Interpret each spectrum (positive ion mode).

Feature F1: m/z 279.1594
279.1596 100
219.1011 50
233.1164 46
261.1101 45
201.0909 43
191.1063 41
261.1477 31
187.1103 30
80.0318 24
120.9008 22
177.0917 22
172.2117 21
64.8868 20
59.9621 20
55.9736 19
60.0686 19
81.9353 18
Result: Ion formula C16H23O4+; adduct and structure open. It comes off at 0.1 min.
Annotated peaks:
187.1103 C13H15O+
191.1063 C12H15O2+
201.0909 C13H13O2+
219.1011 C13H15O3+
233.1164 C14H17O3+
261.1477 C16H21O3+
279.1596 precursor

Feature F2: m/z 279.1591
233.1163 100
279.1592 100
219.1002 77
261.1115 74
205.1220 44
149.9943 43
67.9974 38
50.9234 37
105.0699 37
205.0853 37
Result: Ion formula C16H23O4+; adduct and structure open. It comes off at 0.3 min.
Annotated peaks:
105.0699 C8H9+
205.0853 C12H13O3+
205.1220 C13H17O2+
219.1002 C13H15O3+
233.1163 C14H17O3+
279.1592 precursor
Chance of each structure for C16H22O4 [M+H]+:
20% ethyl 5-(4-methoxy-3,5-dimethylphenyl)-5-oxopentanoate, CCOC(=O)CCCC(=O)c1cc(C)c(OC)c(C)c1
17% COc1c2c(c(CC(C)O)c3c1OC(C)C3)OC(C)C2
3% ethyl 7-(4-methoxyphenyl)-7-oxoheptanoate, CCOC(=O)CCCCCC(=O)c1ccc(OC)cc1
60% not listed

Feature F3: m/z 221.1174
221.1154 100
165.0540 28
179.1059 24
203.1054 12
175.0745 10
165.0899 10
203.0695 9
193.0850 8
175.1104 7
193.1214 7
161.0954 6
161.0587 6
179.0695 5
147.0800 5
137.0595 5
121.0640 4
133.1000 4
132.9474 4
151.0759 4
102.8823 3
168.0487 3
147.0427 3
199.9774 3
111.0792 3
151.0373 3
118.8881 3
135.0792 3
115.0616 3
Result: Ion formula C13H17O3+; adduct and structure open. It comes off at 0.1 min.
Annotated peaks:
111.0792 C7H11O+
121.0640 C8H9O+
133.1000 C10H13+
135.0792 C9H11O+
137.0595 C8H9O2+
147.0427 C9H7O2+
147.0800 C10H11O+
161.0587 C10H9O2+
161.0954 C11H13O+
165.0540 C9H9O3+
165.0899 C10H13O2+
175.0745 C11H11O2+
175.1104 C12H15O+
179.0695 C10H11O3+
179.1059 C11H15O2+
193.0850 C11H13O3+
193.1214 C12H17O2+
203.1054 C13H15O2+
221.1154 precursor

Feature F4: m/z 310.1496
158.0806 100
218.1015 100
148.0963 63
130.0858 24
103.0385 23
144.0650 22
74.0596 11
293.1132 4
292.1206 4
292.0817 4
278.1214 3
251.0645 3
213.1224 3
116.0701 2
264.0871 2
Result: C12H24NO8+; most likely C12H23NO8 as [M+H]+. No structure assigned. It comes off at 0.9 min.
Annotated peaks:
74.0596 C3H8NO+
103.0385 C4H7O3+
130.0858 C6H12NO2+
144.0650 C6H10NO3+
148.0963 C6H14NO3+
158.0806 C7H12NO3+
218.1015 C9H16NO5+
Chance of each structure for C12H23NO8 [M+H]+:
7% COC1OC(CC2(CO)NCC(O)C2O)C(O)C(O)C1O
5% COC1OC(CN2CC(O)C(O)C2CO)C(O)C(O)C1O
88% not listed

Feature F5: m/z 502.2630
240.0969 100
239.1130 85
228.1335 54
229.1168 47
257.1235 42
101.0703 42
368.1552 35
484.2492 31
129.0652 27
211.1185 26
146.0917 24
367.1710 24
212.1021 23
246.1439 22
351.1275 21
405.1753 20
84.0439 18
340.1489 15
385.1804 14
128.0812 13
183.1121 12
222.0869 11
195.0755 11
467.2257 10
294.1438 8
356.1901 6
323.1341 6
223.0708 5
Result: C20H36N7O8+; most likely C20H35N7O8 as [M+H]+. No structure assigned. Likely class: Polypeptides. It comes off at 1.0 min.
Annotated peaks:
84.0439 C4H6NO+
101.0703 C4H9N2O+
128.0812 C5H10N3O+
129.0652 C5H9N2O2+
146.0917 C5H12N3O2+
183.1121 C9H15N2O2+
195.0755 C9H11N2O3+
211.1185 C9H15N4O2+
212.1021 C9H14N3O3+
222.0869 C10H12N3O3+
228.1335 C10H18N3O3+
229.1168 C10H17N2O4+
239.1130 C10H15N4O3+
240.0969 C10H14N3O4+
246.1439 C10H20N3O4+
257.1235 C10H17N4O4+
294.1438 C14H20N3O4+
323.1341 C14H19N4O5+
340.1489 C15H22N3O6+
356.1901 C15H26N5O5+
367.1710 C15H23N6O5+
368.1552 C15H22N5O6+
385.1804 C15H25N6O6+
405.1753 C19H25N4O6+
484.2492 C20H34N7O7+
Chance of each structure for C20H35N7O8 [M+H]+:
17% CC(C)C(NC(=O)C(CCC(N)=O)NC(=O)C(CCC(N)=O)NC(=O)C(N)CCC(N)=O)C(=O)O (in silico)
83% not listed

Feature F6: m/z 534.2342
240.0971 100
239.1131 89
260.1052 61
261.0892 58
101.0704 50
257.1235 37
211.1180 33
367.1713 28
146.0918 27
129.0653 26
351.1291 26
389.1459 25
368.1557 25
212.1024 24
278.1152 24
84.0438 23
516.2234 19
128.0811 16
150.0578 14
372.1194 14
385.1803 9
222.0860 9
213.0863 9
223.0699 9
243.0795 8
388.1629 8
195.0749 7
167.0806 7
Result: C20H36N7O8S+; most likely C20H35N7O8S as [M+H]+. No structure assigned. Likely class: Polypeptides. It comes off at 1.0 min.
Annotated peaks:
84.0438 C4H6NO+
101.0704 C4H9N2O+
128.0811 C5H10N3O+
129.0653 C5H9N2O2+
146.0918 C5H12N3O2+
150.0578 C5H12NO2S+
167.0806 C8H11N2O2+
195.0749 C9H11N2O3+
211.1180 C9H15N4O2+
212.1024 C9H14N3O3+
213.0863 C9H13N2O4+
222.0860 C10H12N3O3+
223.0699 C10H11N2O4+
239.1131 C10H15N4O3+
240.0971 C10H14N3O4+
257.1235 C10H17N4O4+
278.1152 C10H20N3O4S+
367.1713 C15H23N6O5+
368.1557 C15H22N5O6+
388.1629 C15H26N5O5S+
Chance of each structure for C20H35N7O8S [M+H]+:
19% CSCCC(NC(=O)C(CCC(N)=O)NC(=O)C(CCC(N)=O)NC(=O)C(N)CCC(N)=O)C(=O)O (in silico)
81% not listed

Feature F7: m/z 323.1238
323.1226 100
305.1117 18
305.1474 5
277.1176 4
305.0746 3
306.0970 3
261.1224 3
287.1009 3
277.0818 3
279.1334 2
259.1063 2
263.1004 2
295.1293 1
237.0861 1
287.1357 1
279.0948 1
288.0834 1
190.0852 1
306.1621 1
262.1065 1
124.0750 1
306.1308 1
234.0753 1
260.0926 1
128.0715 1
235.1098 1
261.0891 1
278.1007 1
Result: Ion formula C15H19N2O6+; adduct and structure open. It comes off at 1.1 min.
Annotated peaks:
124.0750 C7H10NO+
190.0852 C11H12NO2+
234.0753 C12H12NO4+
237.0861 C11H13N2O4+
259.1063 C14H15N2O3+
261.1224 C14H17N2O3+
262.1065 C14H16NO4+
277.1176 C14H17N2O4+
279.1334 C14H19N2O4+
287.1009 C15H15N2O4+
305.1117 C15H17N2O5+
306.0970 C15H16NO6+
323.1226 precursor

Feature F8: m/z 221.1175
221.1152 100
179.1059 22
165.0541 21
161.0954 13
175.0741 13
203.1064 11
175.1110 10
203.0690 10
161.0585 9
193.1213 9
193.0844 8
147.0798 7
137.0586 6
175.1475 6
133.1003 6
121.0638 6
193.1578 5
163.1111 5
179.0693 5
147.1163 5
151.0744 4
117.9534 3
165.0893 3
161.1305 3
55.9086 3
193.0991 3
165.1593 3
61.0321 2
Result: Ion formula C13H17O3+; adduct and structure open. It comes off at 0.1 min.
Annotated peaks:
121.0638 C8H9O+
133.1003 C10H13+
137.0586 C8H9O2+
147.0798 C10H11O+
147.1163 C11H15+
151.0744 C9H11O2+
161.0585 C10H9O2+
161.0954 C11H13O+
163.1111 C11H15O+
165.0541 C9H9O3+
175.0741 C11H11O2+
175.1110 C12H15O+
179.0693 C10H11O3+
179.1059 C11H15O2+
193.0844 C11H13O3+
193.1213 C12H17O2+
203.1064 C13H15O2+
221.1152 precursor

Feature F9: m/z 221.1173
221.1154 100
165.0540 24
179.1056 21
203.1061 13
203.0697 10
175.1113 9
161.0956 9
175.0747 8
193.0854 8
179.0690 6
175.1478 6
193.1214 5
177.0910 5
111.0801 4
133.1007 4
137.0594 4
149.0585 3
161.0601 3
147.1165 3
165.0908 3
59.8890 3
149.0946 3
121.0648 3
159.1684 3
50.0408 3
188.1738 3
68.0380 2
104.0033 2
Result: Ion formula C13H17O3+; adduct and structure open. It comes off at 0.4 min.
Annotated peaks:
111.0801 C7H11O+
121.0648 C8H9O+
133.1007 C10H13+
137.0594 C8H9O2+
147.1165 C11H15+
149.0585 C9H9O2+
149.0946 C10H13O+
161.0956 C11H13O+
165.0540 C9H9O3+
165.0908 C10H13O2+
175.0747 C11H11O2+
175.1113 C12H15O+
177.0910 C11H13O2+
179.0690 C10H11O3+
179.1056 C11H15O2+
193.0854 C11H13O3+
193.1214 C12H17O2+
203.1061 C13H15O2+
221.1154 precursor

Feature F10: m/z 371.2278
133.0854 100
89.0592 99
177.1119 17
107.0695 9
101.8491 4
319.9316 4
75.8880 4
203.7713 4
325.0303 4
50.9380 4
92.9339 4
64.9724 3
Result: [M+H]+ of C16H34O9: Octaethylene glycol, OCCOCCOCCOCCOCCOCCOCCOCCO, or an isomer much like it. Likely class: Organooxygen compounds. It comes off at 0.8 min.
Annotated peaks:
89.0592 C4H9O2+
107.0695 C4H11O3+
133.0854 C6H13O3+
177.1119 C8H17O4+
Chance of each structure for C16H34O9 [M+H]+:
46% Octaethylene glycol, OCCOCCOCCOCCOCCOCCOCCOCCO
54% not listed

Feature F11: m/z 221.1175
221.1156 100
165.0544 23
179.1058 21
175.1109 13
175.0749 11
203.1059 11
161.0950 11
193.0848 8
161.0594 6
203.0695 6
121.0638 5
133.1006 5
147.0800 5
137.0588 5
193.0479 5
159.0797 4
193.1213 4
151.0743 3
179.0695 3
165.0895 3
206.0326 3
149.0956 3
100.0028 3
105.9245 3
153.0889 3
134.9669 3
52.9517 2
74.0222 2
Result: Ion formula C13H17O3+; adduct and structure open. It comes off at 0.5 min.
Annotated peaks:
121.0638 C8H9O+
133.1006 C10H13+
137.0588 C8H9O2+
147.0800 C10H11O+
149.0956 C10H13O+
151.0743 C9H11O2+
159.0797 C11H11O+
161.0594 C10H9O2+
161.0950 C11H13O+
165.0544 C9H9O3+
165.0895 C10H13O2+
175.0749 C11H11O2+
175.1109 C12H15O+
179.0695 C10H11O3+
179.1058 C11H15O2+
193.0848 C11H13O3+
193.1213 C12H17O2+
203.1059 C13H15O2+
221.1156 precursor

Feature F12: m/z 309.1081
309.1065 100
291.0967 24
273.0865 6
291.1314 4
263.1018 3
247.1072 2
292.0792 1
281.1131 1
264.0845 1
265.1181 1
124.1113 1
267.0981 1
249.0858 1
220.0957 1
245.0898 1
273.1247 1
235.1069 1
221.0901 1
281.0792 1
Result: Ion formula C14H17N2O6+; adduct and structure open. It comes off at 1.1 min.
Annotated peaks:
247.1072 C13H15N2O3+
263.1018 C13H15N2O4+
273.0865 C14H13N2O4+
281.1131 C13H17N2O5+
291.0967 C14H15N2O5+
309.1065 precursor
Chance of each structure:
21% Indicaxanthin, O=C([O-])C1=CC(=CC=[N+]2CCCC2C(=O)O)CC(C(=O)O)N1 as [M+H]+
4% O=C(O)C1=NC(C(=O)O)CC(C=CNC(CCCO)C(=O)O)=C1 as [M+H-H2O]+
75% not listed

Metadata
Source given for the study: environmental samples
Mass spectrometer: LTQ Orbitrap Elite
This injection: extract: PPL solid-phase extraction; setting: surf zone; material: seawater or river water; latitude and longitude as deposited: 32.58 N, 117.13 W; method: LC-MS/MS positive mode, LTQ Orbitrap Elite; site: Imperial Beach
Dataset: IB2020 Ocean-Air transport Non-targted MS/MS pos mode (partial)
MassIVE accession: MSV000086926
